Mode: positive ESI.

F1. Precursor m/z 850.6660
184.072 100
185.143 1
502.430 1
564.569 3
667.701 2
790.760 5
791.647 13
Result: [M+H]+ of PC O-42:5, C50H92NO7P (rule-based lipid annotation). Elutes at 1387 s.

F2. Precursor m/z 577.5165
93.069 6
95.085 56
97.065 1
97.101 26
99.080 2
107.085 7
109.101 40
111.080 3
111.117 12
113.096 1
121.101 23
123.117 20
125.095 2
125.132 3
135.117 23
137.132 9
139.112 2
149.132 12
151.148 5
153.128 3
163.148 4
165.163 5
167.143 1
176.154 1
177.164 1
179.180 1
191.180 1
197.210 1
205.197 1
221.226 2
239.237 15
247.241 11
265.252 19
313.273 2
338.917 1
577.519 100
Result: Ion formula C37H69O4+; adduct and structure open. Likely class: Glycerolipids. Elutes at 1399 s.
Fragment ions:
  577.519 = precursor
  265.252 = C18H33O+
  247.241 = C18H31+
  239.237 = C16H31O+
  165.163 = C12H21+
  163.148 = C12H19+
  153.128 = C10H17O+
  151.148 = C11H19+
  149.132 = C11H17+
  137.132 = C10H17+
  135.117 = C10H15+
  125.132 = C9H17+
  123.117 = C9H15+
  121.101 = C9H13+
  111.117 = C8H15+
  111.080 = C7H11O+
  109.101 = C8H13+
  107.085 = C8H11+
  97.101 = C7H13+
  95.085 = C7H11+
  93.069 = C7H9+

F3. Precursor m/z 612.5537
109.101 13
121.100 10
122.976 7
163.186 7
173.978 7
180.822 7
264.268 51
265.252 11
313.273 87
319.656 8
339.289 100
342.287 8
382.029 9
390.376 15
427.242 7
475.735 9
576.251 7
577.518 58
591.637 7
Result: Ion formula C37H74NO5+; adduct and structure open. Likely class: Glycerolipids. Elutes at 1400 s.
Fragment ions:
  577.518 = C37H69O4+
  339.289 = C21H39O3+
  313.273 = C19H37O3+
  265.252 = C18H33O+
  264.268 = C18H34N+
  121.100 = C9H13+
  109.101 = C8H13+

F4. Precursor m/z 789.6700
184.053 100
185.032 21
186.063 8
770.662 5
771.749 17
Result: Unknown. Elutes at 1406 s.

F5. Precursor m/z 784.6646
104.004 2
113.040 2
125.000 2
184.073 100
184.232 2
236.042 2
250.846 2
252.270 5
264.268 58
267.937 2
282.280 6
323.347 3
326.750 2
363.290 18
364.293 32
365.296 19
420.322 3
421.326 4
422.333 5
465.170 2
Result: Level 3: HexCer 18:1;O2/22:0 | C46H89NO8 | [M+H]+. Elutes at 1411 s.
Fragment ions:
  363.290 = C23H39O3+
  282.280 = C18H36NO+
  264.268 = C18H34N+

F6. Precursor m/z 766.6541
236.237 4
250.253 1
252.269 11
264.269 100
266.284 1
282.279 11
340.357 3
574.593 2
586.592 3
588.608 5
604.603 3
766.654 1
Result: Ion C46H88NO7+, likely [M+H-H2O]+ of C46H89NO8; structure open. Likely class: Sphingolipids. Elutes at 1412 s.
Fragment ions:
  766.654 = precursor
  588.608 = C40H78NO+
  282.279 = C18H36NO+
  264.269 = C18H34N+
  252.269 = C17H34N+

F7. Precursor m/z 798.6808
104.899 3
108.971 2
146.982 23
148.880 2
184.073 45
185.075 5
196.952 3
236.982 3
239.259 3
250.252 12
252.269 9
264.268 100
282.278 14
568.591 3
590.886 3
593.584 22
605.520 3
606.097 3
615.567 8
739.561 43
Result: Level 3: HexCer 18:1;O2/23:0 | C47H91NO8 | [M+H]+. Elutes at 1440 s.
Fragment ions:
  593.584 = C39H77O3+
  282.278 = C18H36NO+
  264.268 = C18H34N+
  252.269 = C17H34N+
  250.252 = C17H32N+

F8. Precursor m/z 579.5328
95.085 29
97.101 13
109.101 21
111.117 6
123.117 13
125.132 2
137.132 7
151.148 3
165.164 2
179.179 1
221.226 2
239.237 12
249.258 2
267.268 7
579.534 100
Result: Ion formula C37H71O4+; adduct and structure open. Likely class: Glycerolipids. Elutes at 1449 s.
Fragment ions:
  579.534 = precursor
  267.268 = C18H35O+
  249.258 = C18H33+
  239.237 = C16H31O+
  221.226 = C16H29+
  165.164 = C12H21+
  151.148 = C11H19+
  137.132 = C10H17+
  125.132 = C9H17+
  123.117 = C9H15+
  111.117 = C8H15+
  109.101 = C8H13+
  97.101 = C7H13+
  95.085 = C7H11+

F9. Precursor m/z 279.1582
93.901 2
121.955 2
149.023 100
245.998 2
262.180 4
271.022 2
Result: Ion C16H23O4+, likely [M+H]+ of C16H22O4; structure open. Likely class: Benzene and substituted derivatives. Elutes at 1450 s.
Candidates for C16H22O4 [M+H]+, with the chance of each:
  Diisobutyl phthalate, CC(C)COC(=O)c1ccccc1C(=O)OCC(C)C, p=29%
  Dibutyl phthalate, CCCCOC(=O)c1ccccc1C(=O)OCCCC, p=7%
  Octyl hydrogen phthalate, CCCCCCCCOC(=O)c1ccccc1C(=O)O, p=6%
  none of these, p=58%
Fragment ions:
  149.023 = C8H5O3+

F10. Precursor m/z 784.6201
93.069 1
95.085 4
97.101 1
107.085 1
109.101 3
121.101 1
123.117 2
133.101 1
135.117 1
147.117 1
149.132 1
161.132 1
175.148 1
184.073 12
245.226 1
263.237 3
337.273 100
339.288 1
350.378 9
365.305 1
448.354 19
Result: Ion formula C45H87NO7P+; adduct and structure open. Likely class: Glycerophospholipids. Elutes at 1453 s.
Fragment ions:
  448.354 = C24H51NO4P+
  350.378 = C24H48N+
  337.273 = C21H37O3+
  184.073 = C5H15NO4P+
  95.085 = C7H11+

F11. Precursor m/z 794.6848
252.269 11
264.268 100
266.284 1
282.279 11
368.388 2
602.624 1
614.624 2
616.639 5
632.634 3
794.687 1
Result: Ion C48H92NO7+, likely [M+H-H2O]+ of C48H93NO8; structure open. Likely class: Sphingolipids. Elutes at 1466 s.
Fragment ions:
  794.687 = precursor
  616.639 = C42H82NO+
  282.279 = C18H36NO+
  264.268 = C18H34N+
  252.269 = C17H34N+

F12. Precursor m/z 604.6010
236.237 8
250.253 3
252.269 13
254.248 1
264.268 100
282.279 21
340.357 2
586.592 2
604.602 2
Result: Cer 18:1;O2/22:0, C40H79NO3, [M+H-H2O]+; ceramide by its class-specific fragments. Elutes at 1468 s.
Fragment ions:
  604.602 = precursor
  282.279 = C18H36NO+
  264.268 = C18H34N+
  252.269 = C17H34N+
  236.237 = C16H30N+

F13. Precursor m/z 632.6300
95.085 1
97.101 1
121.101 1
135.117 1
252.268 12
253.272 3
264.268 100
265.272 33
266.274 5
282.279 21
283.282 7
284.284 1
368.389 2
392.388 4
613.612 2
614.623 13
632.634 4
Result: Ion formula C42H82NO2+; adduct and structure open. Likely class: Sphingolipids. Elutes at 1468 s.
Fragment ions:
  632.634 = precursor
  614.623 = C42H80NO+
  282.279 = C18H36NO+
  264.268 = C18H34N+
  252.268 = C17H34N+

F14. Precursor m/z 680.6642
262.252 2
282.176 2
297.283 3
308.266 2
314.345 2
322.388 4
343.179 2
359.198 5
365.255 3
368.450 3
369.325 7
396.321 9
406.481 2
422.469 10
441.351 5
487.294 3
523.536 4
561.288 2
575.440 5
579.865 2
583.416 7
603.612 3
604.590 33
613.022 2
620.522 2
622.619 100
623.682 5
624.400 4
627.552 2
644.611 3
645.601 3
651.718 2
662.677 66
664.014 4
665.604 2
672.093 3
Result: Unknown. Elutes at 1471 s.

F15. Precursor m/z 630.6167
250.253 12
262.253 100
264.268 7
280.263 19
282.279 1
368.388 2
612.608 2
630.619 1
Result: Ion formula C42H80NO2+; adduct and structure open. Likely class: Fatty Acyls. Elutes at 1477 s.
Fragment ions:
  630.619 = precursor
  280.263 = C18H34NO+
  264.268 = C18H34N+
  262.253 = C18H32N+
  250.253 = C17H32N+

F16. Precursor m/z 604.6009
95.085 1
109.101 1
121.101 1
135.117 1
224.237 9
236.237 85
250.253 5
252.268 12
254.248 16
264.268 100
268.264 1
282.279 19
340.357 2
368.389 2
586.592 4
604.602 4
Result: ceramide; Cer 40:1;O2; C40H79NO3; [M+H-H2O]+. Sum composition; the individual chains are not resolved. Elutes at 1478 s.
Fragment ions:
  604.602 = precursor
  586.592 = C40H76NO+
  282.279 = C18H36NO+
  264.268 = C18H34N+
  254.248 = C16H32NO+
  252.268 = C17H34N+
  250.253 = C17H32N+
  236.237 = C16H30N+
  224.237 = C15H30N+

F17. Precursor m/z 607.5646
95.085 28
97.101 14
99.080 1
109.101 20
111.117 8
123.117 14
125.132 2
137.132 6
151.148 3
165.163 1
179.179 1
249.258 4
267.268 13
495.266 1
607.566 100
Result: Ion formula C39H75O4+; adduct and structure open. Likely class: Glycerolipids. Elutes at 1508 s.
Fragment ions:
  607.566 = precursor
  267.268 = C18H35O+
  249.258 = C18H33+
  165.163 = C12H21+
  151.148 = C11H19+
  137.132 = C10H17+
  125.132 = C9H17+
  123.117 = C9H15+
  111.117 = C8H15+
  109.101 = C8H13+
  97.101 = C7H13+
  95.085 = C7H11+

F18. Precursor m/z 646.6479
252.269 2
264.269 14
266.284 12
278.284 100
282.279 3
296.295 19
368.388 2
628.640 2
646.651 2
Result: Ion formula C43H84NO2+; adduct and structure open. Likely class: Sphingolipids. Elutes at 1534 s.
Fragment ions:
  646.651 = precursor
  296.295 = C19H38NO+
  278.284 = C19H36N+
  266.284 = C18H36N+
  264.269 = C18H34N+

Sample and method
Sample origin: Homo sapiens
Mass spectrometer: LTQ Velos ETD
Run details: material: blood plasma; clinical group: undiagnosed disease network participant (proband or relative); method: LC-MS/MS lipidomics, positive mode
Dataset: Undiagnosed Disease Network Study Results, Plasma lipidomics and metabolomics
